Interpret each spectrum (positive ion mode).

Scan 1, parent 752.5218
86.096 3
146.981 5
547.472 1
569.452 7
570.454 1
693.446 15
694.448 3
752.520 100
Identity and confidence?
Ion formula C40H76NNaO8P+; adduct and structure open. Likely class: Glycerophospholipids. Estimated probability 0.98. It comes off at 13.8 min.
Peak assignments: 86.096: C5H12N+; 146.981: C2H5NaO4P+; 547.472: C35H63O4+; 693.446: C37H67NaO8P+ loss of C3H9N; 752.520: C40H76NNaO8P+ precursor

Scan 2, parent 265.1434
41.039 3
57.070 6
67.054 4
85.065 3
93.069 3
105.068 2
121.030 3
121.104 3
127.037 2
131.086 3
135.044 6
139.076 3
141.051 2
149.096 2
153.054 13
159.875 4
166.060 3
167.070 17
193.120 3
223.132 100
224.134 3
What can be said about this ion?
Ion formula C15H21O4+; adduct and structure open. Estimated probability 1.00. It comes off at 10.8 min.
Peak assignments: 57.070: C4H9+; 135.044: C8H7O2+; 153.054: C8H9O3+; 167.070: C9H11O3+ loss of C6H10O; 223.132: C13H19O3+ loss of C2H2O

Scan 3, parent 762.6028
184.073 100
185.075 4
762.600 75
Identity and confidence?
phosphatidylcholine; PC 34:0; C42H84NO8P; [M+H]+. It comes off at 15.7 min.
Peak assignments: 184.073: C5H15NO4P+; 762.600: C42H85NO8P+ precursor

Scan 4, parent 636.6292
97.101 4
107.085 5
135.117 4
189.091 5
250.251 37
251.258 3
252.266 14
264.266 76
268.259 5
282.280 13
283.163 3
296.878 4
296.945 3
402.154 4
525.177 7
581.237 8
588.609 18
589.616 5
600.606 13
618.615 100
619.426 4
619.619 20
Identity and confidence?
Cer 41:1;O2, C41H81NO3, [M+H]+; ceramide by its class-specific fragments. It comes off at 17.9 min.
Peak assignments: 107.085: C8H11+; 135.117: C10H15+; 588.609: C40H78NO+ loss of CH4O2; 600.606: C41H78NO+ loss of 2 H2O; 618.615: C41H80NO2+ loss of H2O

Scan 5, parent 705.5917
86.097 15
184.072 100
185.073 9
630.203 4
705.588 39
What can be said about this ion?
SM 34:0;O2, C39H81N2O6P, [M+H]+; sphingomyelin by its class-specific fragments. It comes off at 14.3 min.
Peak assignments: 86.097: C5H12N+; 184.072: C5H15NO4P+; 705.588: C39H82N2O6P+ precursor

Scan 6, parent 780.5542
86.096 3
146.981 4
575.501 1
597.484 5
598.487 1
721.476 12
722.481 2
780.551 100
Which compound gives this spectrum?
Ion formula C42H80NNaO8P+; adduct and structure open. Likely class: Glycerophospholipids. Estimated probability 0.98. It comes off at 14.4 min.
Peak assignments: 86.096: C5H12N+; 146.981: C2H5NaO4P+; 721.476: C39H71NaO8P+ loss of C3H9N; 780.551: C42H80NNaO8P+ precursor

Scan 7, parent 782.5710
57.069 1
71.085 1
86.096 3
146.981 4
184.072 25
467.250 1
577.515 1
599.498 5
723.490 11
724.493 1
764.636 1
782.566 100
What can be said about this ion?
Ion formula C42H82NNaO8P+; adduct and structure open. Estimated probability 0.97. It comes off at 15.0 min.
Peak assignments: 86.096: C5H12N+; 146.981: C2H5NaO4P+; 577.515: C35H70NaO4+; 599.498: C37H68NaO4+; 723.490: C39H73NaO8P+ loss of C3H9N; 782.566: C42H82NNaO8P+ precursor

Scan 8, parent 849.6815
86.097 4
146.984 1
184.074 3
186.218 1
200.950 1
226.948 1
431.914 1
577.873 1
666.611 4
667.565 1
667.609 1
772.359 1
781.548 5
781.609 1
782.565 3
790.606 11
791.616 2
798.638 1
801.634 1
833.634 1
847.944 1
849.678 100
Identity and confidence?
[M+Na]+ of SM 43:2;O2, C48H95N2O6P. Estimated probability 0.93. It comes off at 17.4 min.
Peak assignments: 86.097: C5H12N+; 146.984: C4H4O4P+; 790.606: C45H86NNaO6P+ loss of C3H9N; 849.678: C48H95N2NaO6P+ precursor

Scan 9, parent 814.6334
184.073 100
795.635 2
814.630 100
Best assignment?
Lipid: PC 38:2 (C46H88NO8P, [M+H]+). It comes off at 16.2 min.
Peak assignments: 184.073: C5H15NO4P+; 814.630: C46H89NO8P+ precursor

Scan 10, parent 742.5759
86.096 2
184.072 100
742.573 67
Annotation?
C42H81NO7P+; most likely C42H80NO7P as [M+H]+. No structure assigned. Likely class: Glycerophospholipids. Estimated probability 0.97. It comes off at 14.7 min.
Peak assignments: 184.072: C5H15NO4P+; 742.573: C42H81NO7P+ precursor

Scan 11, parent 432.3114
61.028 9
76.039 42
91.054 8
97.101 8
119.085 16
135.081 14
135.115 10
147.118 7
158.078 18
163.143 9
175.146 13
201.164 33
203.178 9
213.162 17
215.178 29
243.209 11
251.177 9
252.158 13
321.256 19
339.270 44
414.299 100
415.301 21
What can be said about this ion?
Ion formula C26H42NO4+; adduct and structure open. Estimated probability 1.00. It comes off at 10.8 min.
Peak assignments: 61.028: C2H5O2+; 76.039: C2H6NO2+; 91.054: C7H7+; 97.101: C7H13+; 119.085: C9H11+; 135.081: C9H11O+; 147.118: C11H15+; 201.164: C15H21+; 215.178: C16H23+; 321.256: C24H33+; 414.299: C26H40NO3+ loss of H2O

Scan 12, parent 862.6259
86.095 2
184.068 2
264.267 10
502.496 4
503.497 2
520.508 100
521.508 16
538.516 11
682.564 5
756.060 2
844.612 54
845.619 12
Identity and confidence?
C46H88NO13+; most likely C46H87NO13 as [M+H]+. No structure assigned. Estimated probability 0.96. It comes off at 13.3 min.
Peak assignments: 502.496: C34H64NO+; 520.508: C34H66NO2+; 538.516: C34H68NO3+; 682.564: C40H76NO7+; 844.612: C46H86NO12+ loss of H2O; 845.619: C46H87NO12+•

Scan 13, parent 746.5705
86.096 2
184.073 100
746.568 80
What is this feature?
[M+H]+ of PC 33:1, C41H80NO8P. Estimated probability 0.96. It comes off at 14.5 min.
Peak assignments: 184.073: C5H15NO4P+; 746.568: C41H81NO8P+ precursor

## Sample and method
Species: Homo sapiens
Instrument: 6545 Q-TOF LC/MS
Study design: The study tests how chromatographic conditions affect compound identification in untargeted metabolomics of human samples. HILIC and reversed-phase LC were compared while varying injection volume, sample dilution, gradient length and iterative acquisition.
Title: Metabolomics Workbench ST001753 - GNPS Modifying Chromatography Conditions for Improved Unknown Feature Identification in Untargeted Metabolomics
